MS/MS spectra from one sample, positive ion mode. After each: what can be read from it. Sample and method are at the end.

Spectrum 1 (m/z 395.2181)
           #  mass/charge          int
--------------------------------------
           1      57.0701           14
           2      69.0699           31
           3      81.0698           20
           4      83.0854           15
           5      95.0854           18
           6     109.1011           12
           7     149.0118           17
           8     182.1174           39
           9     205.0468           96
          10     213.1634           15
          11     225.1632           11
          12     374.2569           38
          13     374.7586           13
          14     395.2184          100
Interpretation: Likely formula C23H32O4 ([M+Na]+, ion C23H32NaO4+). Estimated probability 0.97. It comes off at 7.5 min.
Peaks: 395.2184 C23H32NaO4+ (precursor); 225.1632 C17H21+; 213.1634 C16H21+; 205.0468 C9H10NaO4+; 109.1011 C8H13+; 95.0854 C7H11+; 83.0854 C6H11+; 81.0698 C6H9+; 69.0699 C5H9+; 57.0701 C4H9+

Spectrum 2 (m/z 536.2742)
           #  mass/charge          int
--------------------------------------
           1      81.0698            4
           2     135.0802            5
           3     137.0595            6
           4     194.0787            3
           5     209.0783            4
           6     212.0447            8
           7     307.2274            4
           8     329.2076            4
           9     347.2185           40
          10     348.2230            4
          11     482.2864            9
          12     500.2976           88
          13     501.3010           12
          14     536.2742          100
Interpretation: Likely formula C27H44ClNO6 ([M+Na]+, ion C27H44ClNNaO6+). Estimated probability 0.97. It comes off at 6.8 min.
Peaks: 536.2742 C27H44ClNNaO6+ (precursor); 500.2976 C27H43NNaO6+ (loss of HCl); 347.2185 C19H32NaO4+; 329.2076 C19H30NaO3+; 212.0447 C8H12ClNNaO2+; 209.0783 C9H14NaO4+; 137.0595 C8H9O2+; 135.0802 C9H11O+; 81.0698 C6H9+

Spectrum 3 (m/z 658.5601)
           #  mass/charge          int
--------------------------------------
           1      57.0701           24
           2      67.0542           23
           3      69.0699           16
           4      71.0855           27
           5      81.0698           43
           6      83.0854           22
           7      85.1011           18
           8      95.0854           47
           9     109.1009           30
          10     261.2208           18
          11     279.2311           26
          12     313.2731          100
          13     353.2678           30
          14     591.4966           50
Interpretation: The ion is C38H76NO7+. Estimated probability 0.99. It comes off at 10.3 min.
Peaks: 591.4966 C37H67O5+ (loss of CH9NO2); 353.2678 C21H37O4+; 313.2731 C19H37O3+; 279.2311 C18H31O2+; 261.2208 C18H29O+; 109.1009 C8H13+; 95.0854 C7H11+; 85.1011 C6H13+; 83.0854 C6H11+; 81.0698 C6H9+; 71.0855 C5H11+; 69.0699 C5H9+; 67.0542 C5H7+; 57.0701 C4H9+

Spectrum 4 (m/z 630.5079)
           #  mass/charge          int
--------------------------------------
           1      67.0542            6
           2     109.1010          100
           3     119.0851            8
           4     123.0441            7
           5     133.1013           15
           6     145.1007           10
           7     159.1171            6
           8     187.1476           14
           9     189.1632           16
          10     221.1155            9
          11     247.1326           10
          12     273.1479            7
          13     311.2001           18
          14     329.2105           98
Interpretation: Likely formula C39H64O5 ([M+NH4]+, ion C39H68NO5+). Estimated probability 0.79. It comes off at 10.6 min.
Peaks: 329.2105 C21H29O3+; 311.2001 C21H27O2+; 273.1479 C17H21O3+; 247.1326 C15H19O3+; 189.1632 C14H21+; 187.1476 C14H19+; 159.1171 C12H15+; 145.1007 C11H13+; 133.1013 C10H13+; 123.0441 C7H7O2+; 119.0851 C9H11+; 109.1010 C8H13+; 67.0542 C5H7+

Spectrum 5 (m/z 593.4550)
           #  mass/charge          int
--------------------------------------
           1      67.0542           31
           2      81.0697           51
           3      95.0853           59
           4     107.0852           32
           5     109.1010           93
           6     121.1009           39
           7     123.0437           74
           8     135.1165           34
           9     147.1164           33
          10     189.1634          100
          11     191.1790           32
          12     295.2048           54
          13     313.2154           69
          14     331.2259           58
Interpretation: Ion formula probably C39H61O4+. Estimated probability 0.59. It comes off at 10.8 min.
Peaks: 331.2259 C21H31O3+; 313.2154 C21H29O2+; 295.2048 C21H27O+; 191.1790 C14H23+; 189.1634 C14H21+; 147.1164 C11H15+; 135.1165 C10H15+; 123.0437 C7H7O2+; 109.1010 C8H13+; 107.0852 C8H11+; 95.0853 C7H11+; 81.0697 C6H9+; 67.0542 C5H7+

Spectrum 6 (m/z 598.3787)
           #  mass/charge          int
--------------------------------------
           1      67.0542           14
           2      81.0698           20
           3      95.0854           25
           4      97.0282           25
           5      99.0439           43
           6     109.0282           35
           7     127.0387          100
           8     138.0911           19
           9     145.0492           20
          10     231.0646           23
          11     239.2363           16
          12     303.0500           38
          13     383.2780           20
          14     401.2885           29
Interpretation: Likely formula C28H52O12 ([M+NH4]+, ion C28H56NO12+). Estimated probability 0.97. It comes off at 6.7 min.
Peaks: 401.2885 C22H41O6+; 239.2363 C16H31O+; 231.0646 C13H11O4+; 145.0492 C6H9O4+; 127.0387 C6H7O3+; 109.0282 C6H5O2+; 99.0439 C5H7O2+; 97.0282 C5H5O2+; 95.0854 C7H11+; 81.0698 C6H9+; 67.0542 C5H7+

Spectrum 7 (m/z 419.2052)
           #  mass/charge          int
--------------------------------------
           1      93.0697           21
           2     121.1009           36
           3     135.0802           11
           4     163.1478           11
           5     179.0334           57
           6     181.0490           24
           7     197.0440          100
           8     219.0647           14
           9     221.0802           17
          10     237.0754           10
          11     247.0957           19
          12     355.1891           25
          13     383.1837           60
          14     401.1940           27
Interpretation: Likely formula C23H30O7 ([M+H]+, ion C23H31O7+). Estimated probability 0.81. It comes off at 6.2 min.
Peaks: 401.1940 C23H29O6+ (loss of H2O); 383.1837 C23H27O5+ (loss of 2 H2O); 355.1891 C22H27O4+ (loss of CH2O2 + H2O); 247.0957 C14H15O4+; 237.0754 C12H13O5+; 221.0802 C12H13O4+; 219.0647 C12H11O4+; 197.0440 C9H9O5+; 181.0490 C9H9O4+; 179.0334 C9H7O4+; 163.1478 C12H19+; 135.0802 C9H11O+; 93.0697 C7H9+

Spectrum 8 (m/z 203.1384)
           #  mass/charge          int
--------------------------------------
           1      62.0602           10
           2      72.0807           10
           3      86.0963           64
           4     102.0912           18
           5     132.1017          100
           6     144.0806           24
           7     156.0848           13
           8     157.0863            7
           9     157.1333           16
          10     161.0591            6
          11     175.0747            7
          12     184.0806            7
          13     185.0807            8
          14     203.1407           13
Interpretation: Likely formula C9H18N2O3 ([M+H]+, ion C9H19N2O3+). Class: Carboxylic acids and derivatives. Estimated probability 0.94. It comes off at 0.7 min.
Structure candidates for C9H18N2O3 [M+H]+, most likely first: Ala-Leu, CC(C)CC(NC(=O)C(C)N)C(=O)O, p=35%; Ala-Ile, CCC(C)C(NC(=O)C(C)N)C(=O)O, p=22%; something else, p=43%
Peaks: 203.1407 C9H19N2O3+ (precursor); 157.1333 C8H17N2O+ (loss of CH2O2); 157.0863 C8H13O3+ (loss of CH6N2); 132.1017 C6H14NO2+ (loss of C3H5NO); 102.0912 C5H12NO+; 86.0963 C5H12N+; 72.0807 C4H10N+; 62.0602 C2H8NO+

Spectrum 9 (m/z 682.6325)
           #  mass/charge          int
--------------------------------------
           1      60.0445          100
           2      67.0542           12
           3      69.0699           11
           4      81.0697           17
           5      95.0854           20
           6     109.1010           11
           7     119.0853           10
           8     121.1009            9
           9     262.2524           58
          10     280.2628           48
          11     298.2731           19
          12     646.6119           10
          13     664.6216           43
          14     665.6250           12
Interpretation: The ion is C42H84NO5+. Estimated probability 1.00. It comes off at 11.7 min.
Peaks: 664.6216 C42H82NO4+ (loss of H2O); 646.6119 C42H80NO3+ (loss of 2 H2O); 298.2731 C18H36NO2+; 280.2628 C18H34NO+; 262.2524 C18H32N+; 119.0853 C9H11+; 109.1010 C8H13+; 95.0854 C7H11+; 81.0697 C6H9+; 69.0699 C5H9+; 67.0542 C5H7+; 60.0445 C2H6NO+

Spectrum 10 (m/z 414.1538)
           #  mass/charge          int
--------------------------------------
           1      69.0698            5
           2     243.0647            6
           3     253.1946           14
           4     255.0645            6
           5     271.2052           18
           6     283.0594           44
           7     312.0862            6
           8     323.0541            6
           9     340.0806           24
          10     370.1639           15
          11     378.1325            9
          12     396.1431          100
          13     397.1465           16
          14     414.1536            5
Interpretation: Ion formula probably C22H24NO7+. Estimated probability 0.76. It comes off at 6.5 min.
Peaks: 414.1536 C22H24NO7+ (precursor); 396.1431 C22H22NO6+ (loss of H2O); 378.1325 C22H20NO5+ (loss of 2 H2O); 370.1639 C21H24NO5+ (loss of CO2); 340.0806 C18H14NO6+ (loss of C4H10O); 312.0862 C17H14NO5+; 283.0594 C16H11O5+; 255.0645 C15H11O4+; 243.0647 C14H11O4+; 69.0698 C5H9+

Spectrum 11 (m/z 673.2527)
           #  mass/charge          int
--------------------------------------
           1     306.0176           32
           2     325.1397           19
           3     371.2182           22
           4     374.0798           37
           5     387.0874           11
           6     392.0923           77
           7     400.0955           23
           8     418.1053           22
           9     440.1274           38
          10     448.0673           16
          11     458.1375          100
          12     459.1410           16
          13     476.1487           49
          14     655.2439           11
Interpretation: Ion C30H35F2N8O8+; neutral C30H34F2N8O8, RDBE 17; structure open. It comes off at 5.5 min.
Peaks: 655.2439 C30H33F2N8O7+ (loss of H2O); 448.0673 C16H10F2N8O6+•

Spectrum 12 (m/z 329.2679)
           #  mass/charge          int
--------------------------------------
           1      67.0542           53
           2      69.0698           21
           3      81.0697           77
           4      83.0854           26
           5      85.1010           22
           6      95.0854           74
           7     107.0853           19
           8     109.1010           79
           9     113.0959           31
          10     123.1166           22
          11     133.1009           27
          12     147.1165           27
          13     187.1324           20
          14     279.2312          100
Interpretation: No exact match. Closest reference: FA 18:1;O2 ([M+H]+ 315.2530), shifted by +14.0157 (+CH2). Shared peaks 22, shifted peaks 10. Formula C19H36O4, [M+H]+. Treat the relationship as a lead only. It comes off at 6.5 min.
Peaks: 279.2312 C18H31O2+ (loss of CH6O2); 187.1324 C10H19O3+; 147.1165 C11H15+; 133.1009 C10H13+; 123.1166 C9H15+; 113.0959 C7H13O+; 109.1010 C8H13+; 107.0853 C8H11+; 95.0854 C7H11+; 85.1010 C6H13+; 83.0854 C6H11+; 81.0697 C6H9+; 69.0698 C5H9+; 67.0542 C5H7+

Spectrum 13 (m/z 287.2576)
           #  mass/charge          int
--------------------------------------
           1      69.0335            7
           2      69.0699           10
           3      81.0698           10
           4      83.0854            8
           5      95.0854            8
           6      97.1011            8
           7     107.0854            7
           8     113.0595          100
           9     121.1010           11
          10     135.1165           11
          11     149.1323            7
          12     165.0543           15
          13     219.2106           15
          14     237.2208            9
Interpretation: Likely formula C17H34O3 ([M+H]+, ion C17H35O3+). Class: Fatty Acyls. Estimated probability 0.97. It comes off at 7.8 min.
Structure candidates for C17H34O3 [M+H]+, most likely first: methyl 9-hydroxyhexadecanoate, CCCCCCCC(O)CCCCCCCC(=O)OC, p=6%; Methyl 16-hydroxyhexadecanoate, COC(=O)CCCCCCCCCCCCCCCO, p=5%; something else, p=89%
Peaks: 237.2208 C16H29O+ (loss of CH6O2); 219.2106 C16H27+ (loss of CH8O3); 149.1323 C11H17+; 135.1165 C10H15+; 113.0595 C6H9O2+; 107.0854 C8H11+; 97.1011 C7H13+; 95.0854 C7H11+; 83.0854 C6H11+; 81.0698 C6H9+; 69.0699 C5H9+; 69.0335 C4H5O+

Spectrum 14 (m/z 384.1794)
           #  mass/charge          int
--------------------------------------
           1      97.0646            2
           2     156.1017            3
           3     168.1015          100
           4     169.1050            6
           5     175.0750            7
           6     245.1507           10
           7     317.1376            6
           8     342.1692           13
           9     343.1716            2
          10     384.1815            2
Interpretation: Ion formula probably C22H26NO5+. This ion alone may not settle the call. Estimated probability 0.76. It comes off at 4.9 min.
Peaks: 384.1815 C22H26NO5+ (precursor); 342.1692 C20H24NO4+ (loss of C2H2O); 317.1376 C18H21O5+ (loss of C4H5N); 175.0750 C11H11O2+; 168.1015 C9H14NO2+

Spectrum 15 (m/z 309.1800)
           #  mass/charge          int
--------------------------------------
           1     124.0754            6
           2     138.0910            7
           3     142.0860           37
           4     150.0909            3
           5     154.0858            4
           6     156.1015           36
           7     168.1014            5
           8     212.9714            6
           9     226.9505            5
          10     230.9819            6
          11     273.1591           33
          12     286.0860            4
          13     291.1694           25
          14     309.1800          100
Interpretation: Ion formula probably C16H25N2O4+. Estimated probability 0.59. It comes off at 4.7 min.
Peaks: 309.1800 C16H25N2O4+ (precursor); 291.1694 C16H23N2O3+ (loss of H2O); 273.1591 C16H21N2O2+ (loss of 2 H2O); 168.1014 C9H14NO2+; 156.1015 C8H14NO2+; 154.0858 C8H12NO2+; 150.0909 C9H12NO+; 142.0860 C7H12NO2+; 138.0910 C8H12NO+; 124.0754 C7H10NO+

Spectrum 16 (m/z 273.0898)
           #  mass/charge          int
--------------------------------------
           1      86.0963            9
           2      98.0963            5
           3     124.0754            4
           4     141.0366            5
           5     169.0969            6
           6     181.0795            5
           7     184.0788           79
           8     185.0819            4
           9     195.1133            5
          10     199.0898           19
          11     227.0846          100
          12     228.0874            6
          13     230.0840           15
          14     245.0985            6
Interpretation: Likely formula C11H16N2O4S ([M+H]+, ion C11H17N2O4S+). Class: Carboxylic acids and derivatives. Estimated probability 0.75. It comes off at 3.4 min.
Peaks: 230.0840 C10H16NO3S+ (loss of HNCO); 227.0846 C10H15N2O2S+ (loss of CH2O2); 199.0898 C9H15N2OS+ (loss of C2H2O3); 195.1133 C10H15N2O2+ (loss of CH2O2S); 184.0788 C9H14NOS+ (loss of C2H3NO3); 181.0795 C9H13N2S+ (loss of C2H4O4); 169.0969 C8H13N2O2+; 141.0366 C7H9OS+; 98.0963 C6H12N+; 86.0963 C5H12N+

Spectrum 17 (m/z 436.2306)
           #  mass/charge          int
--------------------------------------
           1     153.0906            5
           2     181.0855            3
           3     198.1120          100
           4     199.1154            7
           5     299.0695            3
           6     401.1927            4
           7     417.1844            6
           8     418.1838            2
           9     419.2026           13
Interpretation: Ion C21H35NNaO7+; neutral C21H35NO7, RDBE 5; structure open. It comes off at 4.0 min.
Peaks: 419.2026 C21H32NaO7+ (loss of NH3); 198.1120 C10H16NO3+; 153.0906 C9H13O2+

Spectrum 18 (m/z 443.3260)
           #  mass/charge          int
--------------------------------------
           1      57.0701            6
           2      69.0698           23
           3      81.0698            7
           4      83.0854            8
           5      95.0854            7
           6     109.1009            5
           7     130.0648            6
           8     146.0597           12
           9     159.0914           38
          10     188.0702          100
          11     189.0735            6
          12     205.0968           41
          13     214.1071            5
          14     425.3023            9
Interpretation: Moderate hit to C16:0 N-Acyl Tryptophan, C(Cc1c[nH]c2ccccc12)(NC(=O)CCCCCCCCCCCCCCC)C(=O)O; C27H42N2O3 as [M+H]+. The formula is firmer than the structure. Branching and double-bond position are not determined by this spectrum. Compound class: Organic acids and derivatives > Carboxylic acids and derivatives. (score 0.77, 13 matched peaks). It comes off at 8.1 min.
Peaks: 205.0968 C11H13N2O2+; 188.0702 C11H10NO2+; 159.0914 C10H11N2+; 146.0597 C9H8NO+; 130.0648 C9H8N+; 109.1009 C8H13+; 95.0854 C7H11+; 83.0854 C6H11+; 81.0698 C6H9+

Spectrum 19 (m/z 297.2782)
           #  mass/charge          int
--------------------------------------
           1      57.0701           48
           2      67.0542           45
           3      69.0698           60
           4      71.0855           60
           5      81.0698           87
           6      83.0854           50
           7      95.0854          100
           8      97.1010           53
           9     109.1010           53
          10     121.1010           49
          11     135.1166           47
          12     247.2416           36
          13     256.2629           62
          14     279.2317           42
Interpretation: The ion is C19H37O2+. Class: Fatty Acyls. Estimated probability 1.00. It comes off at 8.5 min.
Peaks: 247.2416 C18H31+ (loss of CH6O2); 135.1166 C10H15+; 109.1010 C8H13+; 97.1010 C7H13+; 95.0854 C7H11+; 83.0854 C6H11+; 81.0698 C6H9+; 71.0855 C5H11+; 69.0698 C5H9+; 67.0542 C5H7+; 57.0701 C4H9+

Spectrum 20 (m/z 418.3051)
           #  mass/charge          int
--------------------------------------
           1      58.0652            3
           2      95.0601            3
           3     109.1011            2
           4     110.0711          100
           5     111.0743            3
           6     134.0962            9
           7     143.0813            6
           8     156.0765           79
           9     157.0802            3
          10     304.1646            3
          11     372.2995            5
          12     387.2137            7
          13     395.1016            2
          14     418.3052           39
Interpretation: Likely formula C24H39N3O3 ([M+H]+, ion C24H40N3O3+). Class: Carboxylic acids and derivatives. Estimated probability 0.96. It comes off at 6.0 min.
Peaks: 418.3052 C24H40N3O3+ (precursor); 372.2995 C23H38N3O+ (loss of CH2O2); 156.0765 C6H10N3O2+; 143.0813 C6H11N2O2+; 134.0962 C9H12N+; 110.0711 C5H8N3+

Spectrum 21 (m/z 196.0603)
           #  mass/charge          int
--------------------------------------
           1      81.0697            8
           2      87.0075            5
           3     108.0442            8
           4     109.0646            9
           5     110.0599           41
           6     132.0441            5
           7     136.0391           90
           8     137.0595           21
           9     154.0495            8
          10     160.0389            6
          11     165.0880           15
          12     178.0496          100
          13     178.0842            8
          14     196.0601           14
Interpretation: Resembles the [M+H]+ spectrum of DIBOA (O=C1C(O)Oc2ccccc2N1O, m/z 182.0448); the precursor differs by +CH2. (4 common, 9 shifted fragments) That gives C9H9NO4 ([M+H]+). The scaffold is a hypothesis. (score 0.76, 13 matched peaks). It comes off at 1.2 min.
Peaks: 196.0601 C9H10NO4+ (precursor); 178.0496 C9H8NO3+ (loss of H2O); 154.0495 C7H8NO3+ (loss of C2H2O); 137.0595 C8H9O2+ (loss of CHNO2); 136.0391 C7H6NO2+ (loss of C2H4O2); 132.0441 C8H6NO+ (loss of CH2O2 + H2O); 109.0646 C7H9O+ (loss of C2HNO3); 108.0442 C6H6NO+ (loss of C3H4O3)

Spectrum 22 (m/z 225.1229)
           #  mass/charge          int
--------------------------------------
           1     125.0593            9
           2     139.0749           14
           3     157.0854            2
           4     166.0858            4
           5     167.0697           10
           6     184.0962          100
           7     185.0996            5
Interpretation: Ion formula probably C11H17N2O3+. Estimated probability 0.51. It comes off at 3.2 min.
Peaks: 184.0962 C9H14NO3+ (loss of C2H3N); 167.0697 C9H11O3+ (loss of C2H6N2); 139.0749 C8H11O2+ (loss of C3H6N2O); 125.0593 C7H9O2+

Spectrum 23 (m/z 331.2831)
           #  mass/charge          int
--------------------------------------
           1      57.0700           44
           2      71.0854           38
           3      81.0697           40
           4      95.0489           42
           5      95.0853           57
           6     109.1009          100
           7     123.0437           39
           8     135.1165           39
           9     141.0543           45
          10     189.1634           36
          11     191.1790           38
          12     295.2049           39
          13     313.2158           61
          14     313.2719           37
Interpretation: Likely formula C19H38O4 ([M+H]+, ion C19H39O4+). Estimated probability 1.00. It comes off at 7.8 min.
Peaks: 135.1165 C10H15+; 109.1009 C8H13+; 95.0853 C7H11+; 95.0489 C6H7O+; 81.0697 C6H9+; 71.0854 C5H11+; 57.0700 C4H9+

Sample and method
Species: Alternaria
Instrument: Q Exactive
Sample: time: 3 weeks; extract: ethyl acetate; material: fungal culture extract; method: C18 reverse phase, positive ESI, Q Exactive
Data set: Chemical and Genetic Fungal Diversity
Accession: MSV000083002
